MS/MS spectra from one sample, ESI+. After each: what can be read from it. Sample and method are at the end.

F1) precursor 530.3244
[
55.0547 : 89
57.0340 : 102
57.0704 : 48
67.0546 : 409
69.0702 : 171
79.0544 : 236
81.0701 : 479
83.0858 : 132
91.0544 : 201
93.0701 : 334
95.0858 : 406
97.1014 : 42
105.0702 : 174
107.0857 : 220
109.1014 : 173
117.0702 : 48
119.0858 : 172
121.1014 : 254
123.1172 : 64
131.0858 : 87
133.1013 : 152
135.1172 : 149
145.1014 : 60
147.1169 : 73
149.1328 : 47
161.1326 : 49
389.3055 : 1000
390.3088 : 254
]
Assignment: LPE 22:4, C27H48NO7P, [M+H]+; lysophosphatidylethanolamine by its class-specific fragments. Retention 13.6 min.
Annotated peaks: 55.0547 C4H7+ | 57.0340 C3H5O+ | 57.0704 C4H9+ | 67.0546 C5H7+ | 69.0702 C5H9+ | 79.0544 C6H7+ | 81.0701 C6H9+ | 83.0858 C6H11+ | 91.0544 C7H7+ | 93.0701 C7H9+ | 95.0858 C7H11+ | 97.1014 C7H13+ | 105.0702 C8H9+ | 107.0857 C8H11+ | 109.1014 C8H13+ | 117.0702 C9H9+ | 119.0858 C9H11+ | 121.1014 C9H13+ | 123.1172 C9H15+ | 131.0858 C10H11+ | 133.1013 C10H13+ | 135.1172 C10H15+ | 145.1014 C11H13+ | 147.1169 C11H15+ | 149.1328 C11H17+ | 161.1326 C12H17+ | 389.3055 C25H41O3+

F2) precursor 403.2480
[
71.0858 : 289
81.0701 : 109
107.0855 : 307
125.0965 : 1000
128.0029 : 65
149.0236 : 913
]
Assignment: C24H35O5+; most likely C24H34O5 as [M+H]+. No structure assigned. Class: Benzene and substituted derivatives. Retention 14.6 min.
Annotated peaks: 71.0858 C5H11+ | 81.0701 C6H9+ | 107.0855 C8H11+ | 125.0965 C8H13O+ | 149.0236 C8H5O3+

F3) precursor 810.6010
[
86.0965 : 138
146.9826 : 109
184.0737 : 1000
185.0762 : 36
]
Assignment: C46H85NO8P+; most likely C46H84NO8P as [M+H]+. No structure assigned. Class: Glycerophospholipids. Retention 13.7 min.
Annotated peaks: 86.0965 C5H12N+ | 184.0737 C5H15NO4P+

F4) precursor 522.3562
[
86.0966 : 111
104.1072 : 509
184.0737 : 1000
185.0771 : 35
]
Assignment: Lipid: LPC 18:1 (C26H52NO7P, [M+H]+). Retention 13.8 min.
Annotated peaks: 86.0966 C5H12N+ | 104.1072 C5H14NO+ | 184.0737 C5H15NO4P+

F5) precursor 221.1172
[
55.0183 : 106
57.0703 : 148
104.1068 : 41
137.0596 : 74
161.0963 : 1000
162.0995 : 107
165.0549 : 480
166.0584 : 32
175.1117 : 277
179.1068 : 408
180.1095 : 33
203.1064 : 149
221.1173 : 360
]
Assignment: The ion is C13H17O3+. Retention 14.2 min.
Annotated peaks: 55.0183 C3H3O+ | 57.0703 C4H9+ | 137.0596 C8H9O2+ (loss of C5H8O) | 161.0963 C11H13O+ (loss of C2H4O2) | 165.0549 C9H9O3+ (loss of C4H8) | 175.1117 C12H15O+ (loss of CH2O2) | 179.1068 C11H15O2+ (loss of C2H2O) | 203.1064 C13H15O2+ (loss of H2O) | 221.1173 C13H17O3+ precursor

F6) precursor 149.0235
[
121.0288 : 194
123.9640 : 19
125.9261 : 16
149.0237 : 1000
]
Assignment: The ion is C8H5O3+. Retention 14.7 min.
Annotated peaks: 121.0288 C7H5O2+ (loss of CO) | 149.0237 C8H5O3+ precursor

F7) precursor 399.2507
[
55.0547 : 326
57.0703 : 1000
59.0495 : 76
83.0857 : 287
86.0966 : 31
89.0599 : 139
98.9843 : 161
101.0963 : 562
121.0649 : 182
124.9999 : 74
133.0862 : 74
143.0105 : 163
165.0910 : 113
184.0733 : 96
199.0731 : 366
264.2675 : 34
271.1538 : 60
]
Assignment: [M+H]+, C18H39O7P, O(CCCC)CCOP(=O)(OCCOCCCC)OCCOCCCC, Tri(butoxyethyl)phosphate [level 2]. Belongs to Organic acids and derivatives / Organic phosphoric acids and derivatives. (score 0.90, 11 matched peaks). Retention 13.6 min.
Annotated peaks: 55.0547 C4H7+ | 57.0703 C4H9+ from *CCCC | 59.0495 C3H7O+ | 83.0857 C6H11+ | 89.0599 C4H9O2+ | 98.9843 H4O4P+ | 101.0963 C6H13O+ from *CCOCCCC | 124.9999 C2H6O4P+ | 143.0105 C2H8O5P+ | 199.0731 C6H16O5P+

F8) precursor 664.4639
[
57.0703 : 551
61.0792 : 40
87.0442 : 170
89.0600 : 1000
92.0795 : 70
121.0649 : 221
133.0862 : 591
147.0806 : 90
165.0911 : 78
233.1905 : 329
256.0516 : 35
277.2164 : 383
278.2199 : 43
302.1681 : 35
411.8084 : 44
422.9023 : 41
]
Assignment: C34H66NO11+; most likely C34H62O11 as [M+NH4]+. No structure assigned. Retention 13.6 min.
Annotated peaks: 57.0703 C4H9+ | 87.0442 C4H7O2+ | 89.0600 C4H9O2+ | 121.0649 C8H9O+ | 133.0862 C6H13O3+ | 147.0806 C10H11O+ | 165.0911 C10H13O2+ | 233.1905 C16H25O+ | 277.2164 C18H29O2+
Candidates for C34H62O11 [M+NH4]+, with the chance of each: Oxtoxynol-10, CC(C)(C)CC(C)(C)c1ccc(OCCOCCOCCOCCOCCOCCOCCOCCOCCOCCO)cc1, p=0.48 | CCCCCCCCc1ccc(OCCOCCOCCOCCOCCOCCOCCOCCOCCOCCO)cc1, p=0.10 | not listed, p=0.42

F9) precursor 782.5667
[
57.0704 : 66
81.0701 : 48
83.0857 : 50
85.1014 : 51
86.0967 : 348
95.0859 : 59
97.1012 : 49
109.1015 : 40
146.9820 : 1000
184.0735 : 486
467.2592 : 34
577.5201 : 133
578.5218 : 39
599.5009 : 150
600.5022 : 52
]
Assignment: Lipid PC 34:1 (C42H82NO8P, [M+Na]+); chains and positions are not fixed. Retention 14.6 min.
Annotated peaks: 57.0704 C4H9+ | 81.0701 C6H9+ | 83.0857 C6H11+ | 85.1014 C6H13+ | 86.0967 C5H12N+ | 95.0859 C7H11+ | 97.1012 C7H13+ | 109.1015 C8H13+ | 146.9820 C2H5NaO4P+ | 599.5009 C37H68NaO4+

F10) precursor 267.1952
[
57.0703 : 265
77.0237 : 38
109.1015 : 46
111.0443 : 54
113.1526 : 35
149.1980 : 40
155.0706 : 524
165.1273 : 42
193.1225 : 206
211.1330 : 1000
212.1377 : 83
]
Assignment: The ion is C16H27O3+. Retention 13.8 min.
Annotated peaks: 57.0703 C4H9+ | 109.1015 C8H13+ | 111.0443 C6H7O2+ | 155.0706 C8H11O3+ | 165.1273 C11H17O+ | 193.1225 C12H17O2+ (loss of C4H10O) | 211.1330 C12H19O3+ (loss of C4H8)

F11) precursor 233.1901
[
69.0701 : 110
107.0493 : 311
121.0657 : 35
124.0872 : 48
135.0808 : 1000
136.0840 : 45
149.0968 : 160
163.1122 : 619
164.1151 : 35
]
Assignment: The ion is C16H25O+. Retention 14.1 min.
Annotated peaks: 69.0701 C5H9+ | 107.0493 C7H7O+ | 135.0808 C9H11O+ (loss of C7H14) | 149.0968 C10H13O+ (loss of C6H12) | 163.1122 C11H15O+ (loss of C5H10)

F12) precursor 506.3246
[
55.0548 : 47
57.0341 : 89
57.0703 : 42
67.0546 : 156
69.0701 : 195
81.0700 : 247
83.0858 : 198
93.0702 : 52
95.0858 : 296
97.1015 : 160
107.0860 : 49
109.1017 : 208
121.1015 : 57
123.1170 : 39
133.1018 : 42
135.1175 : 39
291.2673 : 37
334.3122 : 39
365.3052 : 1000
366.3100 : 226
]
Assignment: lysophosphatidylethanolamine; LPE 20:2; C25H48NO7P; [M+H]+. Double-bond position and branching are not determined. Retention 13.8 min.
Annotated peaks: 55.0548 C4H7+ | 57.0341 C3H5O+ | 57.0703 C4H9+ | 67.0546 C5H7+ | 69.0701 C5H9+ | 81.0700 C6H9+ | 83.0858 C6H11+ | 93.0702 C7H9+ | 95.0858 C7H11+ | 97.1015 C7H13+ | 107.0860 C8H11+ | 109.1017 C8H13+ | 121.1015 C9H13+ | 133.1018 C10H13+ | 365.3052 C23H41O3+

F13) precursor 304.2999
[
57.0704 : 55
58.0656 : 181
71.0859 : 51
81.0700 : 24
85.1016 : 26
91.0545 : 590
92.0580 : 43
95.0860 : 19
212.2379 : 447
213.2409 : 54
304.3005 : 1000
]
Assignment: The ion is C21H38N+. Class: Benzene and substituted derivatives. Retention 14.6 min.
Annotated peaks: 57.0704 C4H9+ | 58.0656 C3H8N+ | 71.0859 C5H11+ | 81.0700 C6H9+ | 85.1016 C6H13+ | 91.0545 C7H7+ | 212.2379 C14H30N+ (loss of C7H8) | 304.3005 C21H38N+ precursor

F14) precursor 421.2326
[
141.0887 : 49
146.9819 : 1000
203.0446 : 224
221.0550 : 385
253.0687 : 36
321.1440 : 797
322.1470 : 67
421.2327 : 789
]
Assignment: C18H39NaO7P+; most likely C18H39O7P as [M+Na]+. No structure assigned. Class: Organic phosphoric acids and derivatives. Retention 13.6 min.
Annotated peaks: 141.0887 C6H14NaO2+ | 146.9819 C2H5NaO4P+ | 203.0446 C6H13NaO4P+ | 221.0550 C6H15NaO5P+ | 321.1440 C12H27NaO6P+ | 421.2327 C18H39NaO7P+ precursor
Candidates for C18H39O7P [M+Na]+, with the chance of each: Tri(butoxyethyl)phosphate, CCCCOCCOP(=O)(OCCOCCCC)OCCOCCCC, p=0.17 | not listed, p=0.83

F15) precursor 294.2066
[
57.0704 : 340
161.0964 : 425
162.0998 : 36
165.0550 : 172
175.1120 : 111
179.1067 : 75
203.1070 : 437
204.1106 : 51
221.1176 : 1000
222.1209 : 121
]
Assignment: The ion is C17H28NO3+. Class: Benzene and substituted derivatives. Retention 14.2 min.
Annotated peaks: 57.0704 C4H9+ | 161.0964 C11H13O+ | 165.0550 C9H9O3+ | 175.1120 C12H15O+ | 179.1067 C11H15O2+ | 221.1176 C13H17O3+ (loss of C4H11N)

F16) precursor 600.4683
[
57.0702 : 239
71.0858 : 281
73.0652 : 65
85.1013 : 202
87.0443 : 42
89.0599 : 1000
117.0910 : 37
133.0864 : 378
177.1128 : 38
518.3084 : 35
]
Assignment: Neutral formula C30H62O10 ([M+NH4]+); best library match Polidocanol, SMILES CCCCCCCCCCCCOCCOCCOCCOCCOCCOCCOCCOCCOCCO. Chain isomers are possible. (Organooxygen compounds). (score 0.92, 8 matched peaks). Retention 14.4 min.
Annotated peaks: 57.0702 C4H9+ | 71.0858 C5H11+ | 73.0652 C4H9O+ | 85.1013 C6H13+ | 89.0599 C4H9O2+ | 117.0910 C6H13O2+ | 133.0864 C6H13O3+ | 177.1128 C8H17O4+

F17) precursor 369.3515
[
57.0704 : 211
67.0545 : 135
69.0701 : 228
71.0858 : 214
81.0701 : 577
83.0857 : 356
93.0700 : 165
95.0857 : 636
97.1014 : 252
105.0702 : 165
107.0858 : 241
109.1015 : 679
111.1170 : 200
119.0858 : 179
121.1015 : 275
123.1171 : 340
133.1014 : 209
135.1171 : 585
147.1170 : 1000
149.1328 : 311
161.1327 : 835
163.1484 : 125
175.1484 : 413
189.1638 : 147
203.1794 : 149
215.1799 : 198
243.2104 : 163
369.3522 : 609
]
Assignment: The ion is C27H45+. Class: Steroids and steroid derivatives. Retention 13.9 min.
Annotated peaks: 57.0704 C4H9+ | 67.0545 C5H7+ | 69.0701 C5H9+ | 71.0858 C5H11+ | 81.0701 C6H9+ | 83.0857 C6H11+ | 93.0700 C7H9+ | 95.0857 C7H11+ | 97.1014 C7H13+ | 105.0702 C8H9+ | 107.0858 C8H11+ | 109.1015 C8H13+ | 111.1170 C8H15+ | 119.0858 C9H11+ | 121.1015 C9H13+ | 123.1171 C9H15+ | 133.1014 C10H13+ | 135.1171 C10H15+ | 147.1170 C11H15+ | 149.1328 C11H17+ | 161.1327 C12H17+ | 163.1484 C12H19+ | 175.1484 C13H19+ | 189.1638 C14H21+ | 203.1794 C15H23+ | 215.1799 C16H23+ | 243.2104 C18H27+ | 369.3522 C27H45+ precursor

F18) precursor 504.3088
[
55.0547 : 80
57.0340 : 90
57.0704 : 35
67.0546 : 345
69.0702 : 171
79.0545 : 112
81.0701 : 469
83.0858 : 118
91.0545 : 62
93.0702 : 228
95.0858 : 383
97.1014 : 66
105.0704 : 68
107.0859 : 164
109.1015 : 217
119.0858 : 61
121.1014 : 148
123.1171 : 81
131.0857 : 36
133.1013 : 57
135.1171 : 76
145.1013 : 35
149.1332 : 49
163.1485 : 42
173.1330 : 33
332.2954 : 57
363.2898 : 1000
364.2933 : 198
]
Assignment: lysophosphatidylethanolamine; LPE 20:3; C25H46NO7P; [M+H]+. Retention 13.3 min.
Annotated peaks: 55.0547 C4H7+ | 57.0340 C3H5O+ | 67.0546 C5H7+ | 69.0702 C5H9+ | 79.0545 C6H7+ | 81.0701 C6H9+ | 83.0858 C6H11+ | 91.0545 C7H7+ | 93.0702 C7H9+ | 95.0858 C7H11+ | 97.1014 C7H13+ | 105.0704 C8H9+ | 107.0859 C8H11+ | 109.1015 C8H13+ | 119.0858 C9H11+ | 121.1014 C9H13+ | 123.1171 C9H15+ | 133.1013 C10H13+ | 135.1171 C10H15+ | 149.1332 C11H17+ | 163.1485 C12H19+ | 332.2954 C22H38NO+ | 363.2898 C23H39O3+

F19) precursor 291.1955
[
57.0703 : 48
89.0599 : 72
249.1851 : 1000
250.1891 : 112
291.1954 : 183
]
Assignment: The ion is C18H27O3+. Retention 13.6 min.
Annotated peaks: 57.0703 C4H9+ | 249.1851 C16H25O2+ (loss of C2H2O) | 291.1954 C18H27O3+ precursor

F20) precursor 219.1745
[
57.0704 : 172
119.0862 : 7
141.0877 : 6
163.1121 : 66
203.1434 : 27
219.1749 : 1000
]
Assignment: The ion is C15H23O+. Retention 14.3 min.
Annotated peaks: 57.0704 C4H9+ | 163.1121 C11H15O+ (loss of C4H8) | 203.1434 C14H19O+ (loss of CH4) | 219.1749 C15H23O+ precursor

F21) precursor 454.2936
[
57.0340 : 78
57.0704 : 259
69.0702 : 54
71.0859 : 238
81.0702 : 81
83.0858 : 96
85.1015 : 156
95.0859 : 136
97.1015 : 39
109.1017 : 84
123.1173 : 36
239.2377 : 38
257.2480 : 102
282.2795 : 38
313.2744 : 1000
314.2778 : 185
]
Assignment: [M+H]+ of LPE 16:0, C21H44NO7P (rule-based lipid annotation). The spectrum gives chain length, not branching or attachment site. Retention 13.3 min.
Annotated peaks: 57.0340 C3H5O+ | 57.0704 C4H9+ | 69.0702 C5H9+ | 71.0859 C5H11+ | 81.0702 C6H9+ | 83.0858 C6H11+ | 85.1015 C6H13+ | 95.0859 C7H11+ | 109.1017 C8H13+ | 257.2480 C16H33O2+ | 313.2744 C19H37O3+

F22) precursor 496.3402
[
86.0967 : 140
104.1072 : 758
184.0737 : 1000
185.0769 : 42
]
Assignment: LPC 16:0, C24H50NO7P, [M+H]+; lysophosphatidylcholine by its class-specific fragments. Branching and the place of the chain on the backbone are not determined. Retention 13.8 min.
Annotated peaks: 86.0967 C5H12N+ | 104.1072 C5H14NO+ | 184.0737 C5H15NO4P+

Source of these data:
Run type: pooled QC
Method: positive mode, data-dependent MS2, Q Exactive
Study: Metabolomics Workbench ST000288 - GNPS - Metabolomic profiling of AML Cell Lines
